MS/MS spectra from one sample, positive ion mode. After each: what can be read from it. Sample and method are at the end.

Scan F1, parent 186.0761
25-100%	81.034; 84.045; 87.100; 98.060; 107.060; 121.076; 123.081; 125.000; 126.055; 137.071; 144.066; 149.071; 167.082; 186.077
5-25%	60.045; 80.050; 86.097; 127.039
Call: The ion is C8H12NO4+. Retention time: 24 s.
Fragment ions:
- 60.045: C2H6NO+
- 80.050: C5H6N+
- 81.034: C5H5O+
- 84.045: C4H6NO+
- 86.097: C5H12N+ (loss of C3O4)
- 98.060: C5H8NO+ (loss of C3H4O3)
- 126.055: C6H8NO2+ (loss of C2H4O2)
- 127.039: C6H7O3+ (loss of C2H5NO)
- 144.066: C6H10NO3+ (loss of C2H2O)
- 186.077: precursor

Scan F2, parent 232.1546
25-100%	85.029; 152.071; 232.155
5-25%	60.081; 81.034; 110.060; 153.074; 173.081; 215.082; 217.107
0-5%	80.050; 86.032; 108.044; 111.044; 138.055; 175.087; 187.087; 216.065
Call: Lipid: CAR 4:0 (C11H21NO4, [M+H]+). Retention time: 26 s.
Fragment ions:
- 60.081: C3H10N+
- 81.034: C5H5O+
- 85.029: C4H5O2+
- 110.060: C6H8NO+
- 152.071: C8H10NO2+ (loss of C3H12O2)
- 173.081: C8H13O4+ (loss of C3H9N)
- 232.155: precursor

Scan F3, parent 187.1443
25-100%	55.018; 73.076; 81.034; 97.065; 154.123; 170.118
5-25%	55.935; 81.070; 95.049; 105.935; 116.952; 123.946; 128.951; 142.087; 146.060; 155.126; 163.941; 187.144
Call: The ion is C9H19N2O2+. Retention time: 75 s.
Fragment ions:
- 55.018: C3H3O+
- 73.076: C3H9N2+
- 81.034: C5H5O+
- 81.070: C6H9+
- 95.049: C6H7O+ (loss of C3H12N2O)
- 97.065: C6H9O+ (loss of C3H10N2O)
- 142.087: C7H12NO2+ (loss of C2H7N)
- 170.118: C9H16NO2+ (loss of NH3)
- 187.144: precursor

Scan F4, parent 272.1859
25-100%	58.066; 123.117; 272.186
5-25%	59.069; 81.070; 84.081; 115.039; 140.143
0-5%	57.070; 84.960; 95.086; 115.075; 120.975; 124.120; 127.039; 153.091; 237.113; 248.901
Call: Level 3: related to the [M+H]+ ion of 2,2,6,6-Tetramethyl-4-piperidinyl methacrylate, C=C(C)C(=O)OC1CC(C)(C)NC(C)(C)C1, with +CH2O2 (+46.0055 Da). Ion C14H26NO4+, neutral C14H25NO4. The link is tentative. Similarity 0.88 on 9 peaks. Retention time: 79 s.
Fragment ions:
- 57.070: C4H9+
- 58.066: C3H8N+
- 81.070: C6H9+
- 84.081: C5H10N+
- 95.086: C7H11+
- 115.039: C5H7O3+
- 115.075: C6H11O2+
- 123.117: C9H15+
- 140.143: C9H18N+
- 272.186: precursor

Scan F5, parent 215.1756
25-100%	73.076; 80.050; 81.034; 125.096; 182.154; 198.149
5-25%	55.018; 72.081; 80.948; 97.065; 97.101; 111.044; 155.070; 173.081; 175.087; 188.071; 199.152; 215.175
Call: Ion C11H23N2O2+, likely [M+H]+ of C11H22N2O2; structure open. Retention time: 168 s.
Fragment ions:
- 55.018: C3H3O+
- 72.081: C4H10N+
- 73.076: C3H9N2+
- 80.050: C5H6N+
- 81.034: C5H5O+
- 97.065: C6H9O+
- 97.101: C7H13+
- 111.044: C6H7O2+
- 125.096: C8H13O+ (loss of C3H10N2O)
- 198.149: C11H20NO2+ (loss of NH3)
- 215.175: precursor
Candidates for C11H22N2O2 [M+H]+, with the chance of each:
- N-(3-aminopropyl)-N-hydroxyoct-2-enamide, CCCCCC=CC(=O)N(O)CCCN, p=0.13
- something else, p=0.87

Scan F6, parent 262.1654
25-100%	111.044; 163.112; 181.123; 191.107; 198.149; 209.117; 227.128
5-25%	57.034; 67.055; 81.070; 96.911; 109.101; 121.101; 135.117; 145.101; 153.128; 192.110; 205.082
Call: The ion is C12H24NO5+. Retention time: 184 s.
Fragment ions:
- 57.034: C3H5O+
- 67.055: C5H7+
- 81.070: C6H9+
- 109.101: C8H13+
- 111.044: C6H7O2+
- 121.101: C9H13+
- 135.117: C10H15+
- 145.101: C11H13+
- 153.128: C10H17O+
- 163.112: C11H15O+ (loss of CH9NO4)
- 181.123: C11H17O2+ (loss of CH7NO3)
- 191.107: C12H15O2+ (loss of H9NO3)
- 198.149: C11H20NO2+ (loss of CH2O2 + H2O)
- 209.117: C12H17O3+ (loss of 2 H2O + NH3)
- 227.128: C12H19O4+ (loss of H2O + NH3)

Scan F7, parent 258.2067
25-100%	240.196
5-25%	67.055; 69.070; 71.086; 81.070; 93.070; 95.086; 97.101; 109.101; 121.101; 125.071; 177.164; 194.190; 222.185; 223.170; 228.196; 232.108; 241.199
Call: Ion C14H28NO3+, likely [M+H]+ of C14H27NO3; structure open. Class: Fatty Acyls. Retention time: 233 s.
Fragment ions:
- 67.055: C5H7+
- 69.070: C5H9+
- 71.086: C5H11+
- 81.070: C6H9+
- 93.070: C7H9+
- 95.086: C7H11+
- 97.101: C7H13+
- 109.101: C8H13+
- 121.101: C9H13+
- 177.164: C13H21+ (loss of CH7NO3)
- 194.190: C13H24N+ (loss of CH2O2 + H2O)
- 222.185: C14H24NO+ (loss of 2 H2O)
- 223.170: C14H23O2+ (loss of H2O + NH3)
- 228.196: C13H26NO2+ (loss of CH2O)
- 240.196: C14H26NO2+ (loss of H2O)
Candidates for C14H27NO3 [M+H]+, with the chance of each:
- 14-amino-14-oxotetradecanoic acid, NC(=O)CCCCCCCCCCCCC(=O)O (in silico), p=0.16
- something else, p=0.84

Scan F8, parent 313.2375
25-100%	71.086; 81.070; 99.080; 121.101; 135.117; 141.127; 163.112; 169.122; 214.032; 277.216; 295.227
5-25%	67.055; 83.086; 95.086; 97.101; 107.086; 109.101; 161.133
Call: The ion is C18H33O4+. Retention time: 242 s.
Fragment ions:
- 67.055: C5H7+
- 71.086: C5H11+
- 81.070: C6H9+
- 83.086: C6H11+
- 95.086: C7H11+
- 97.101: C7H13+
- 99.080: C6H11O+
- 107.086: C8H11+
- 109.101: C8H13+
- 121.101: C9H13+
- 135.117: C10H15+
- 141.127: C9H17O+
- 161.133: C12H17+
- 163.112: C11H15O+
- 169.122: C10H17O2+
- 277.216: C18H29O2+ (loss of 2 H2O)
- 295.227: C18H31O3+ (loss of H2O)

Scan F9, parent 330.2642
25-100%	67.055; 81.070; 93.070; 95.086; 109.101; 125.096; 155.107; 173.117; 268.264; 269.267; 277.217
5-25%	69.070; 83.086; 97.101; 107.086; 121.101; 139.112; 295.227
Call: The ion is C18H36NO4+. Retention time: 277 s.
Fragment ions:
- 67.055: C5H7+
- 69.070: C5H9+
- 81.070: C6H9+
- 83.086: C6H11+
- 93.070: C7H9+
- 95.086: C7H11+
- 97.101: C7H13+
- 107.086: C8H11+
- 109.101: C8H13+
- 121.101: C9H13+
- 125.096: C8H13O+
- 139.112: C9H15O+
- 155.107: C9H15O2+
- 173.117: C9H17O3+
- 268.264: C17H34NO+ (loss of CH2O3)
- 277.217: C18H29O2+ (loss of 2 H2O + NH3)
- 295.227: C18H31O3+ (loss of H2O + NH3)

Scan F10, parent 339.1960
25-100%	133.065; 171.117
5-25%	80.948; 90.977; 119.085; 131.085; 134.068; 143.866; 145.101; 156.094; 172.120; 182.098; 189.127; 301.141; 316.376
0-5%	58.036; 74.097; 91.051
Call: The ion is C22H27O3+. Class: Benzene and substituted derivatives. Retention time: 284 s.
Fragment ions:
- 119.085: C9H11+
- 131.085: C10H11+
- 133.065: C9H9O+
- 145.101: C11H13+
- 156.094: C12H12+•
- 171.117: C13H15+
- 189.127: C13H17O+

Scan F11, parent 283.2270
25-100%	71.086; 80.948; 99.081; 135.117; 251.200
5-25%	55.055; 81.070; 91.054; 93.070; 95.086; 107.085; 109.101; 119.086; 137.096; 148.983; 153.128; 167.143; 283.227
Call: The ion is C17H31O3+. Retention time: 350 s.
Fragment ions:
- 55.055: C4H7+
- 71.086: C5H11+
- 81.070: C6H9+
- 91.054: C7H7+
- 93.070: C7H9+
- 95.086: C7H11+
- 99.081: C6H11O+
- 107.085: C8H11+
- 109.101: C8H13+
- 119.086: C9H11+
- 135.117: C10H15+
- 137.096: C9H13O+
- 153.128: C10H17O+
- 167.143: C11H19O+
- 251.200: C16H27O2+ (loss of CH4O)
- 283.227: precursor

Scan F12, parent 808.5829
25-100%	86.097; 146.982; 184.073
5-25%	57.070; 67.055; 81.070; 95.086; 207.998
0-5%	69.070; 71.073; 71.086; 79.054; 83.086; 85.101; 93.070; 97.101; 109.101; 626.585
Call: Best ion formula, uncertain: C44H84NNaO8P+. Retention time: 405 s.
Fragment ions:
- 57.070: C4H9+
- 67.055: C5H7+
- 71.086: C5H11+
- 81.070: C6H9+
- 83.086: C6H11+
- 86.097: C5H12N+
- 95.086: C7H11+
- 109.101: C8H13+
- 146.982: C2H5NaO4P+
- 207.998: C3H8NNaO6P+

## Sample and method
Source: Homo sapiens
Instrument: Q Exactive
Sample: material: human milk
Keywords: Human milk, Breastmilk
